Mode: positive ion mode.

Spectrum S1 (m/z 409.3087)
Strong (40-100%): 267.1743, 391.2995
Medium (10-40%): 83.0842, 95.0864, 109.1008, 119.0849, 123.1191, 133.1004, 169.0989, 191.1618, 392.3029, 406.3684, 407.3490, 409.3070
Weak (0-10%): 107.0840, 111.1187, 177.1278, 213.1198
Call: Best ion formula, uncertain: C28H41O2+. (p = 0.80). Observed at 8.3 min.
Annotated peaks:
- 83.0842 C6H11+
- 95.0864 C7H11+
- 107.0840 C8H11+
- 109.1008 C8H13+
- 119.0849 C9H11+
- 133.1004 C10H13+
- 169.0989 C13H13+
- 177.1278 C12H17O+
- 267.1743 C19H23O+ loss of C9H18O
- 391.2995 C28H39O+ loss of H2O
- 409.3070 precursor

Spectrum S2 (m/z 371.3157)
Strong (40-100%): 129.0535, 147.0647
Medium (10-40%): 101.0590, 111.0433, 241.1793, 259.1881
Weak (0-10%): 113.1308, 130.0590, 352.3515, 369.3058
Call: Level 3: C22H42O4 | [M+H]+ | Di(2-ethylhexyl) adipate or isomer | CCCCC(CC)COC(=O)CCCCC(=O)OCC(CC)CCCC. Observed at 8.3 min.
Annotated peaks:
- 101.0590 C5H9O2+
- 111.0433 C6H7O2+
- 129.0535 C6H9O3+
- 147.0647 C6H11O4+
- 241.1793 C14H25O3+ loss of C8H18O
- 259.1881 C14H27O4+ loss of C8H16

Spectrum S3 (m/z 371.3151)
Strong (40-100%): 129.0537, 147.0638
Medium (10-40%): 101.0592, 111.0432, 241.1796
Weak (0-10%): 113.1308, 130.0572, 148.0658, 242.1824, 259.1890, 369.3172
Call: [M+H]+ of Di(2-ethylhexyl) adipate (C22H42O4); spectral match. CCC(CCCC)COC(=O)CCCCC(=O)OCC(CC)CCCC. Belongs to Lipids and lipid-like molecules / Fatty Acyls. Observed at 8.3 min.
Annotated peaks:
- 101.0592 C5H9O2+
- 111.0432 C6H7O2+
- 129.0537 C6H9O3+
- 147.0638 C6H11O4+
- 241.1796 C14H25O3+ (piece *C(=O)CCCCC(=O)OCC(CC)CCCC)
- 259.1890 C14H27O4+ (piece *OC(=O)CCCCC(=O)OCC(CC)CCCC)

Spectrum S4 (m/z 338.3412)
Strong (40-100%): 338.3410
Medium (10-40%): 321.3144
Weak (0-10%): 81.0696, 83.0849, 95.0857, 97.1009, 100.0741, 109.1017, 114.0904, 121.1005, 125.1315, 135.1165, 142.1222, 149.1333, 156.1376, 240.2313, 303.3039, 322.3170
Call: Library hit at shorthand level: FA 22:1 amide | C22H43NO | [M+H]+. The chain is known only by its carbons and double bonds. (fatty acid amide). Observed at 8.3 min.
Annotated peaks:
- 81.0696 C6H9+
- 83.0849 C6H11+
- 95.0857 C7H11+
- 97.1009 C7H13+
- 100.0741 C5H10NO+
- 109.1017 C8H13+
- 114.0904 C6H12NO+
- 121.1005 C9H13+
- 125.1315 C9H17+
- 135.1165 C10H15+
- 142.1222 C8H16NO+ loss of C14H28
- 156.1376 C9H18NO+ loss of C13H26
- 240.2313 C15H30NO+ loss of C7H14
- 303.3039 C22H39+ loss of H2O + NH3
- 321.3144 C22H41O+ loss of NH3
- 338.3410 precursor

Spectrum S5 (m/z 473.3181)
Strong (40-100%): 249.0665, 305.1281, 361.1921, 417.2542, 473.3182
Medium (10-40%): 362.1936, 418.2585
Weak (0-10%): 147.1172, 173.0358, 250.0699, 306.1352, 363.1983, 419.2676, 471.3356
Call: Ion C29H46O3P+, likely [M+H]+ of C29H45O3P; structure open. Likely class: Benzene and substituted derivatives. (p = 0.94). Observed at 8.3 min.
Chance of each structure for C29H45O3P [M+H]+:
- CC(C)(C)c1ccc(OP(C)(=O)Oc2ccc(C(C)(C)C)cc2C(C)(C)C)c(C(C)(C)C)c1 0.25
- bis(2,4-ditert-butylphenyl) methyl phosphite, COP(Oc1ccc(C(C)(C)C)cc1C(C)(C)C)Oc1ccc(C(C)(C)C)cc1C(C)(C)C 0.14
- Cc1cc(C(C)(C)C)c(OP(O)Oc2ccc(C(C)(C)C)cc2C(C)(C)C)c(C(C)(C)C)c1 0.11
- not listed 0.50
Annotated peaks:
- 305.1281 C17H22O3P+ loss of C12H24
- 361.1921 C21H30O3P+ loss of C8H16
- 417.2542 C25H38O3P+ loss of C4H8
- 473.3182 precursor

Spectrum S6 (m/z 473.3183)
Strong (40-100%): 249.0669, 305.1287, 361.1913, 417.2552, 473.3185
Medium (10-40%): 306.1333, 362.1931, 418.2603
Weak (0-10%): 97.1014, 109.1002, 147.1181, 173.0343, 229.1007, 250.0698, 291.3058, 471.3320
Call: Ion C29H46O3P+, likely [M+H]+ of C29H45O3P; structure open. (p = 0.93). Observed at 8.4 min.
Chance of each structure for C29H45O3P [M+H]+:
- CC(C)(C)c1ccc(OP(C)(=O)Oc2ccc(C(C)(C)C)cc2C(C)(C)C)c(C(C)(C)C)c1 0.25
- bis(2,4-ditert-butylphenyl) methyl phosphite, COP(Oc1ccc(C(C)(C)C)cc1C(C)(C)C)Oc1ccc(C(C)(C)C)cc1C(C)(C)C 0.14
- Cc1cc(C(C)(C)C)c(OP(O)Oc2ccc(C(C)(C)C)cc2C(C)(C)C)c(C(C)(C)C)c1 0.11
- not listed 0.50
Annotated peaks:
- 305.1287 C17H22O3P+ loss of C12H24
- 361.1913 C21H30O3P+ loss of C8H16
- 417.2552 C25H38O3P+ loss of C4H8
- 473.3185 precursor

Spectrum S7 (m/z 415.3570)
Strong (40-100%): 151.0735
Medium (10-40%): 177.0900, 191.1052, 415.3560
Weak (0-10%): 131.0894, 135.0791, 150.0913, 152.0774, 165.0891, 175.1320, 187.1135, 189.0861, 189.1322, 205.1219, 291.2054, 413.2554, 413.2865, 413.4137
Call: The ion is C28H47O2+. (p = 0.99). Observed at 8.4 min.
Chance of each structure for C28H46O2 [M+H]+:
- CC(C)=CCCC(C)CCCC(C)CCCC1(C)CCc2cc(O)c(C)c(C)c2O1 0.14
- CC(C)=CCCC(C)CCCC(C)CCCC1(C)CCc2c(C)c(O)cc(C)c2O1 0.07
- not listed 0.79
Annotated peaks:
- 135.0791 C9H11O+
- 151.0735 C9H11O2+
- 177.0900 C11H13O2+
- 191.1052 C12H15O2+
- 205.1219 C13H17O2+
- 415.3560 precursor

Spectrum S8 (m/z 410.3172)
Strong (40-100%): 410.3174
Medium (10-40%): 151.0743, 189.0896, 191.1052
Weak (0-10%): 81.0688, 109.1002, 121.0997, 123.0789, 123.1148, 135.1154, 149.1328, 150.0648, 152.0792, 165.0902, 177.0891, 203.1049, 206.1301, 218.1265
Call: The ion is best explained as C28H42O2+. Observed at 8.4 min.
Annotated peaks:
- 81.0688 C6H9+
- 109.1002 C8H13+
- 121.0997 C9H13+
- 123.0789 C8H11O+
- 123.1148 C9H15+
- 135.1154 C10H15+
- 149.1328 C11H17+
- 151.0743 C9H11O2+
- 165.0902 C10H13O2+
- 177.0891 C11H13O2+
- 189.0896 C12H13O2+
- 191.1052 C12H15O2+
- 203.1049 C13H15O2+
- 410.3174 precursor

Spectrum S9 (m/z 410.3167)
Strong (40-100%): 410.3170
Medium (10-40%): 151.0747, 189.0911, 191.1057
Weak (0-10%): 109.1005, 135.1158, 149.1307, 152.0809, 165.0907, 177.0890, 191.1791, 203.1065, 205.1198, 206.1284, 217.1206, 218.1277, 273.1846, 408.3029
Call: Precursor ion composition C28H42O2+; no structure assigned. Observed at 8.5 min.
Annotated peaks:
- 109.1005 C8H13+
- 135.1158 C10H15+
- 149.1307 C11H17+
- 151.0747 C9H11O2+
- 165.0907 C10H13O2+
- 177.0890 C11H13O2+
- 189.0911 C12H13O2+
- 191.1057 C12H15O2+
- 191.1791 C14H23+
- 203.1065 C13H15O2+
- 205.1198 C13H17O2+
- 217.1206 C14H17O2+ loss of C14H25
- 273.1846 C18H25O2+ loss of C10H17
- 410.3170 precursor

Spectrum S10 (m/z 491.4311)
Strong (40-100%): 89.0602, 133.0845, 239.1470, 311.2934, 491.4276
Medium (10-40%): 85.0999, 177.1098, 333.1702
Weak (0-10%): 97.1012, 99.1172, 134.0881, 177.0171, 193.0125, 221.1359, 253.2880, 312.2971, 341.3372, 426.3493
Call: Ion C28H59O6+, likely [M+H]+ of C28H58O6; structure open. Likely class: Organooxygen compounds. (p = 0.94). Observed at 8.5 min.
Chance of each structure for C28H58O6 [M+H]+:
- 2-[2-[2-[2-(2-octadecoxyethoxy)ethoxy]ethoxy]ethoxy]ethanol, CCCCCCCCCCCCCCCCCCOCCOCCOCCOCCOCCO 0.46
- not listed 0.54
Annotated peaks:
- 85.0999 C6H13+
- 97.1012 C7H13+
- 99.1172 C7H15+
- 239.1470 C10H23O6+
- 253.2880 C18H37+
- 341.3372 C22H45O2+ loss of C6H14O4
- 491.4276 precursor

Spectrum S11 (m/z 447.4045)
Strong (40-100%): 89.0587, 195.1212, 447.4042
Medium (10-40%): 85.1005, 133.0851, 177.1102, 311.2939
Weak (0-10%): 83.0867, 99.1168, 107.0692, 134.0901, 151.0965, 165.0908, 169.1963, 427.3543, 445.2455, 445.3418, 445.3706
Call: Ion C26H55O5+, likely [M+H]+ of C26H54O5; structure open. (p = 0.93). Observed at 8.5 min.
Chance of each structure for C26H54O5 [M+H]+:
- 2-[2-[2-(2-octadecoxyethoxy)ethoxy]ethoxy]ethanol, CCCCCCCCCCCCCCCCCCOCCOCCOCCOCCO 0.49
- not listed 0.51
Annotated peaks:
- 85.1005 C6H13+
- 99.1168 C7H15+
- 107.0692 C4H11O3+
- 151.0965 C6H15O4+
- 195.1212 C8H19O5+
- 447.4042 precursor

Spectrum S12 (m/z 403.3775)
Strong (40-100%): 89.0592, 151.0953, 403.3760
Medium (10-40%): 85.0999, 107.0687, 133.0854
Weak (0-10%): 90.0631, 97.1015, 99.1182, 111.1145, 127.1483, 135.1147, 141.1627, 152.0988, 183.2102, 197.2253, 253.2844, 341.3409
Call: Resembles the [M+H]+ spectrum of Triethylene Glycol Monododecyl Ether (CCCCCCCCCCCCOCCOCCOCCO, m/z 319.2843); the precursor differs by +C6H12. That gives C24H50O4 ([M+H]+). Likely change: C6H12 more (longer chain). The scaffold is a hypothesis. Observed at 8.5 min.
Annotated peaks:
- 85.0999 C6H13+
- 97.1015 C7H13+
- 107.0687 C4H11O3+
- 141.1627 C10H21+
- 151.0953 C6H15O4+
- 183.2102 C13H27+
- 197.2253 C14H29+
- 403.3760 precursor

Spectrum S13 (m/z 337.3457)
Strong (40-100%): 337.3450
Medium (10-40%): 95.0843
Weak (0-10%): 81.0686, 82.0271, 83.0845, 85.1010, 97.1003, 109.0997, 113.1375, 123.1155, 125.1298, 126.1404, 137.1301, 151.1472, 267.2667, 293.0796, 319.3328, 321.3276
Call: Best ion formula, uncertain: C23H45O+. (p = 0.80). Observed at 8.6 min.
Annotated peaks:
- 81.0686 C6H9+
- 83.0845 C6H11+
- 85.1010 C6H13+
- 95.0843 C7H11+
- 97.1003 C7H13+
- 109.0997 C8H13+
- 123.1155 C9H15+
- 151.1472 C11H19+ loss of C12H26O
- 267.2667 C18H35O+ loss of C5H10
- 319.3328 C23H43+ loss of H2O
- 337.3450 precursor

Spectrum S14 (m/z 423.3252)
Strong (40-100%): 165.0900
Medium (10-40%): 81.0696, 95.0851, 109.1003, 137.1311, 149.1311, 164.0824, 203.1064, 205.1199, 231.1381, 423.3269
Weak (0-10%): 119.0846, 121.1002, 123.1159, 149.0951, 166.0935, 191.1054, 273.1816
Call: The ion is C29H43O2+. Likely class: Prenol lipids. (p = 1.00). Observed at 8.7 min.
Chance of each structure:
- Vatiquinone, CC(C)=CCCC(C)=CCCC(C)=CCCC(C)(O)CCC1=C(C)C(=O)C(C)=C(C)C1=O as [M+H-H2O]+ 0.30
- CC(C)=CCCC(C)=CC=CC(C)=CCCC1(C)CCc2c(C)c(O)c(C)c(C)c2O1 as [M+H]+ 0.10
- not listed 0.60
Annotated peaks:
- 81.0696 C6H9+
- 95.0851 C7H11+
- 109.1003 C8H13+
- 119.0846 C9H11+
- 121.1002 C9H13+
- 123.1159 C9H15+
- 137.1311 C10H17+
- 149.0951 C10H13O+
- 149.1311 C11H17+
- 165.0900 C10H13O2+
- 191.1054 C12H15O2+
- 203.1064 C13H15O2+
- 205.1199 C13H17O2+
- 231.1381 C15H19O2+ loss of C14H24
- 273.1816 C18H25O2+ loss of C11H18
- 423.3269 precursor

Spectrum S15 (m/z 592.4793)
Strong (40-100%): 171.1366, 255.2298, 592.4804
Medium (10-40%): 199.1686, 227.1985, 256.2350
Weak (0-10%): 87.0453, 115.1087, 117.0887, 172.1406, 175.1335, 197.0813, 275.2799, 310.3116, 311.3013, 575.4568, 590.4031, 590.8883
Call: Ion C32H66NO8+, likely [M+NH4]+ of C32H62O8; structure open. (p = 0.92). Observed at 8.7 min.
Chance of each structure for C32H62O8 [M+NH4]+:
- CCCCCCCCCCCCCC(=O)OCCOCCOCCOCCOCCOC(=O)CCCCCCC (in silico) 0.20
- CCCCCCCCCCCC(=O)OCCOCCOCCOCCOCCOC(=O)CCCCCCCCC 0.04
- not listed 0.76
Annotated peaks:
- 171.1366 C10H19O2+
- 197.0813 C10H13O4+
- 199.1686 C12H23O2+
- 227.1985 C14H27O2+
- 255.2298 C16H31O2+
- 592.4804 precursor

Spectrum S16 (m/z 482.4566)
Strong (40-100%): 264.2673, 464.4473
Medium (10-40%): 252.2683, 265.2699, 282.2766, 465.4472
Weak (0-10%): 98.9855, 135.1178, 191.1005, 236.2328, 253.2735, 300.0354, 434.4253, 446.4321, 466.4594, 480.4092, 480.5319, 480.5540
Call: Head-group and chain ions give ceramide: Cer 18:1;O2/12:0, C30H59NO3, [M+H]+. Double-bond positions are not determined. Observed at 8.8 min.
Annotated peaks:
- 252.2683 C17H34N+
- 264.2673 C18H34N+
- 282.2766 C18H36NO+
- 446.4321 C30H56NO+ loss of 2 H2O
- 464.4473 C30H58NO2+ loss of H2O

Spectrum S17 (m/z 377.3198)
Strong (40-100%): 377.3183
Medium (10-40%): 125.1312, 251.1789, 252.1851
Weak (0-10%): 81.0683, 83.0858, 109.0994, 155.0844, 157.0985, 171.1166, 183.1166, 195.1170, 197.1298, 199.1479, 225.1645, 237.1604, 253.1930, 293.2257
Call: The ion is C28H41+. Likely class: Steroids and steroid derivatives. (p = 0.94). Observed at 8.9 min.
Chance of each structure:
- CC(C)C(C)C=CC(C)C1CCC2C3=CC=C4C=CCCC4(C)C3=CCC21C as [M+H]+ 0.10
- 1alpha-hydroxyvitamin D2, C=C1C(=CC=C2CCCC3(C)C2CCC3C(C)C=CC(C)C(C)C)CC(O)CC1O as [M+H-2H2O]+ 0.03
- not listed 0.87
Annotated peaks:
- 81.0683 C6H9+
- 83.0858 C6H11+
- 109.0994 C8H13+
- 125.1312 C9H17+
- 155.0844 C12H11+
- 171.1166 C13H15+
- 183.1166 C14H15+ loss of C14H26
- 195.1170 C15H15+ loss of C13H26
- 197.1298 C15H17+ loss of C13H24
- 199.1479 C15H19+ loss of C13H22
- 225.1645 C17H21+ loss of C11H20
- 237.1604 C18H21+ loss of C10H20
- 251.1789 C19H23+ loss of C9H18
- 253.1930 C19H25+ loss of C9H16
- 293.2257 C22H29+ loss of C6H12
- 377.3183 precursor

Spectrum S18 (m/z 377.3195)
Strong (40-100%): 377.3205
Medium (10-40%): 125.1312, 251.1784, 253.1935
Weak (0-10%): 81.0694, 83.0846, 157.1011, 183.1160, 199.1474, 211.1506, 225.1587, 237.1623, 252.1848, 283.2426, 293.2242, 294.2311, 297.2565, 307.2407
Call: The ion is C28H41+. Likely class: Steroids and steroid derivatives. (p = 0.99). Observed at 8.9 min.
Annotated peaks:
- 81.0694 C6H9+
- 83.0846 C6H11+
- 125.1312 C9H17+
- 157.1011 C12H13+
- 183.1160 C14H15+ loss of C14H26
- 199.1474 C15H19+ loss of C13H22
- 237.1623 C18H21+ loss of C10H20
- 251.1784 C19H23+ loss of C9H18
- 253.1935 C19H25+ loss of C9H16
- 283.2426 C21H31+ loss of C7H10
- 293.2242 C22H29+ loss of C6H12
- 297.2565 C22H33+ loss of C6H8
- 307.2407 C23H31+ loss of C5H10
- 377.3205 precursor

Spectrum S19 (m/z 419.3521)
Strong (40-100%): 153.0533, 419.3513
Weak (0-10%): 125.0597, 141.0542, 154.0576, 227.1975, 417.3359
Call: Ion C27H47O3+, likely [M+H]+ of C27H46O3; structure open. (p = 0.90). Observed at 9.0 min.
Chance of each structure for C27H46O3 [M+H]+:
- CCCCCCCCCCCCCCCCCCCCC1=CC(=O)C=C(OC)C1=O (in silico) 0.08
- COc1c(O)cc(O)cc1CCC(C)CCCC(C)CCCC(C)CCC=C(C)C 0.04
- not listed 0.88
Annotated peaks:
- 125.0597 C7H9O2+
- 153.0533 C8H9O3+
- 419.3513 precursor

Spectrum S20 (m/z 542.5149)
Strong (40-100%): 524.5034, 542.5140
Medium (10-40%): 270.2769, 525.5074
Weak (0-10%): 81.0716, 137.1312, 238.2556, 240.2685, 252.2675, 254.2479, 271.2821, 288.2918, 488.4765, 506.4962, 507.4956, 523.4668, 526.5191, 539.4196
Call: Ion C33H68NO4+, likely [M+H]+ of C33H67NO4; structure open. Likely class: Sphingolipids. (p = 0.94). Observed at 9.0 min.
Annotated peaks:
- 137.1312 C10H17+
- 240.2685 C16H34N+
- 252.2675 C17H34N+
- 254.2479 C16H32NO+
- 270.2769 C17H36NO+
- 488.4765 C33H62NO+ loss of 3 H2O
- 524.5034 C33H66NO3+ loss of H2O
- 542.5140 precursor

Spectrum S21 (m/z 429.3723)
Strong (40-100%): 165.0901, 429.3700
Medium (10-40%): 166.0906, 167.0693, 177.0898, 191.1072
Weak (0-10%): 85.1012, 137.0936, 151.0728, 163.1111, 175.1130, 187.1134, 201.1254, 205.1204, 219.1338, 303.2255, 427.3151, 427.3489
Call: The ion is C29H49O2+. (p = 0.96). Observed at 9.1 min.
Annotated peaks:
- 85.1012 C6H13+
- 163.1111 C11H15O+
- 165.0901 C10H13O2+
- 177.0898 C11H13O2+
- 191.1072 C12H15O2+
- 201.1254 C14H17O+
- 205.1204 C13H17O2+
- 429.3700 precursor

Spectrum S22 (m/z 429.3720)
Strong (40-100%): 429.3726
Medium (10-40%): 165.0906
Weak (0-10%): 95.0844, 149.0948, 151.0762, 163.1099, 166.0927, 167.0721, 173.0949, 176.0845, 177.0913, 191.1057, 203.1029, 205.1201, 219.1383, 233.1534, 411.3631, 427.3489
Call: The ion is C29H49O2+. Likely class: Prenol lipids. (p = 0.93). Observed at 9.1 min.
Chance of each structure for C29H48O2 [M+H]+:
- Cc1c(C)c2c(c(C)c1O)C=CC(C)(CCCC(C)CCCC(C)CCCC(C)C)O2 0.45
- C=C(C)C(CCC(C)CCCC(C)C)CCC1(C)CCc2c(C)c(O)c(C)c(C)c2O1 0.03
- not listed 0.52
Annotated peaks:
- 95.0844 C7H11+
- 149.0948 C10H13O+
- 163.1099 C11H15O+
- 165.0906 C10H13O2+
- 173.0949 C12H13O+
- 177.0913 C11H13O2+
- 191.1057 C12H15O2+
- 205.1201 C13H17O2+
- 219.1383 C14H19O2+
- 233.1534 C15H21O2+ loss of C14H28
- 411.3631 C29H47O+ loss of H2O
- 429.3726 precursor

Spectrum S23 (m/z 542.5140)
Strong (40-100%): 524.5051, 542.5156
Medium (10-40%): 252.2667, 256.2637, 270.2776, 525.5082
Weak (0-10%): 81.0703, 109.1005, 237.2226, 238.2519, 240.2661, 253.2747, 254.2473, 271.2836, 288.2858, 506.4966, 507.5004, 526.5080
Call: Ion C33H68NO4+, likely [M+H]+ of C33H67NO4; structure open. Likely class: Sphingolipids. (p = 0.96). Observed at 9.1 min.
Annotated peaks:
- 81.0703 C6H9+
- 109.1005 C8H13+
- 238.2519 C16H32N+
- 240.2661 C16H34N+
- 252.2667 C17H34N+
- 254.2473 C16H32NO+
- 256.2637 C16H34NO+
- 270.2776 C17H36NO+
- 288.2858 C17H38NO2+
- 524.5051 C33H66NO3+ loss of H2O
- 542.5156 precursor

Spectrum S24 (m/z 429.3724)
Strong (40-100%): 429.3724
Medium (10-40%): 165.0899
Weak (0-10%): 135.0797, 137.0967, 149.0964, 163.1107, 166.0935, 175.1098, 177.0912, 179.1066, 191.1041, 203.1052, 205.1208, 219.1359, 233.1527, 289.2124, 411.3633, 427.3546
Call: The ion is C29H49O2+. Likely class: Prenol lipids. (p = 0.98). Observed at 9.1 min.
Annotated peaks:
- 135.0797 C9H11O+
- 137.0967 C9H13O+
- 149.0964 C10H13O+
- 163.1107 C11H15O+
- 165.0899 C10H13O2+
- 175.1098 C12H15O+
- 177.0912 C11H13O2+
- 191.1041 C12H15O2+
- 203.1052 C13H15O2+
- 205.1208 C13H17O2+
- 219.1359 C14H19O2+
- 233.1527 C15H21O2+ loss of C14H28
- 289.2124 C19H29O2+ loss of C10H20
- 429.3724 precursor

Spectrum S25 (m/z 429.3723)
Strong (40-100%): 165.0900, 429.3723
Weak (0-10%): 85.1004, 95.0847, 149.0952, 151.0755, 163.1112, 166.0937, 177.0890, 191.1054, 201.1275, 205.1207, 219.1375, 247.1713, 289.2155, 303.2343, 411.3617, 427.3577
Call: The ion is C29H49O2+. Likely class: Prenol lipids. (p = 0.99). Observed at 9.1 min.
Annotated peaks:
- 85.1004 C6H13+
- 95.0847 C7H11+
- 149.0952 C10H13O+
- 151.0755 C9H11O2+
- 163.1112 C11H15O+
- 165.0900 C10H13O2+
- 177.0890 C11H13O2+
- 191.1054 C12H15O2+
- 205.1207 C13H17O2+
- 219.1375 C14H19O2+
- 289.2155 C19H29O2+ loss of C10H20
- 411.3617 C29H47O+ loss of H2O
- 429.3723 precursor

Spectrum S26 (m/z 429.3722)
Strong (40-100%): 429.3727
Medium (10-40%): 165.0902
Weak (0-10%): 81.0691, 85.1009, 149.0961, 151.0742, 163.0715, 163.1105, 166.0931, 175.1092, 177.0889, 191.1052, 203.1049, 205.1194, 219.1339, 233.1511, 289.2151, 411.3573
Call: The ion is C29H49O2+. Likely class: Prenol lipids. (p = 0.99). Observed at 9.1 min.
Chance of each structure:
- Cc1c(C)c2c(c(C)c1O)C=CC(C)(CCCC(C)CCCC(C)CCCC(C)C)O2 as [M+H]+ 0.12
- Tocopherylquinone, CC1=C(C)C(=O)C(CCC(C)(O)CCCC(C)CCCC(C)CCCC(C)C)=C(C)C1=O as [M+H-H2O]+ 0.09
- Cc1c(C)c2c(c(C)c1O)CCC(C)(CCCC(C)CCCC(C)CCCC(C)(C)O)O2 as [M+H-H2O]+ 0.04
- 13-hydroxy-alpha-tocopherol, Cc1c(C)c2c(c(C)c1O)CCC(C)(CCCC(C)CCCC(C)CCCC(C)CO)O2 as [M+H-H2O]+ 0.03
- not listed 0.72
Annotated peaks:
- 81.0691 C6H9+
- 85.1009 C6H13+
- 149.0961 C10H13O+
- 151.0742 C9H11O2+
- 163.1105 C11H15O+
- 165.0902 C10H13O2+
- 177.0889 C11H13O2+
- 191.1052 C12H15O2+
- 203.1049 C13H15O2+
- 205.1194 C13H17O2+
- 233.1511 C15H21O2+ loss of C14H28
- 289.2151 C19H29O2+ loss of C10H20
- 411.3573 C29H47O+ loss of H2O
- 429.3727 precursor

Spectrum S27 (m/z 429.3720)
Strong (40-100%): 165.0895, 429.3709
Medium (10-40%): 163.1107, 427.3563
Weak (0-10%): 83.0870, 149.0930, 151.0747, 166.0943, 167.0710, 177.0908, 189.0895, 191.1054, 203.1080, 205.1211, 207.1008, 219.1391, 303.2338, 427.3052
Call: The ion is C29H49O2+. (p = 0.99). Observed at 9.3 min.
Annotated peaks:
- 163.1107 C11H15O+
- 165.0895 C10H13O2+
- 177.0908 C11H13O2+
- 191.1054 C12H15O2+
- 205.1211 C13H17O2+
- 429.3709 precursor

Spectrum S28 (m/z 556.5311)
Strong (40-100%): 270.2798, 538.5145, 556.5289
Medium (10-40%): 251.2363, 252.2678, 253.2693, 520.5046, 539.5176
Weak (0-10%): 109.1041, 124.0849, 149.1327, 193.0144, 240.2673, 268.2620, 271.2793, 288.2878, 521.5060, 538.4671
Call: Ion C34H70NO4+, likely [M+H]+ of C34H69NO4; structure open. Likely class: Sphingolipids. (p = 0.95). Observed at 9.3 min.
Annotated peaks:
- 149.1327 C11H17+
- 240.2673 C16H34N+
- 251.2363 C17H31O+
- 252.2678 C17H34N+
- 268.2620 C17H34NO+
- 270.2798 C17H36NO+
- 288.2878 C17H38NO2+
- 520.5046 C34H66NO2+ loss of 2 H2O
- 538.5145 C34H68NO3+ loss of H2O

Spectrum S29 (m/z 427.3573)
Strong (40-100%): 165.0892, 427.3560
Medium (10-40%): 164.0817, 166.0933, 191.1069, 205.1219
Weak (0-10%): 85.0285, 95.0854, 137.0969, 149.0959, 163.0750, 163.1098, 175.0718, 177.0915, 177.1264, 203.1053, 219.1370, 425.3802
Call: The ion is C29H47O2+. (p = 0.97). Observed at 9.3 min.
Annotated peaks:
- 85.0285 C4H5O2+
- 95.0854 C7H11+
- 149.0959 C10H13O+
- 163.0750 C10H11O2+
- 163.1098 C11H15O+
- 165.0892 C10H13O2+
- 177.0915 C11H13O2+
- 177.1264 C12H17O+
- 191.1069 C12H15O2+
- 203.1053 C13H15O2+
- 205.1219 C13H17O2+
- 219.1370 C14H19O2+
- 427.3560 precursor

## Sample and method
Source: Homo sapiens
Instrument: maXis
Preparation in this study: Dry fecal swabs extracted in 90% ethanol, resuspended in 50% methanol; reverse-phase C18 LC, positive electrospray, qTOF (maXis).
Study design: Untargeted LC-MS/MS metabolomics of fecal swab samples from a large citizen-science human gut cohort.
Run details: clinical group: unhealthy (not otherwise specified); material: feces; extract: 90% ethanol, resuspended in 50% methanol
Title: AmericanGut3K dataset
Accession: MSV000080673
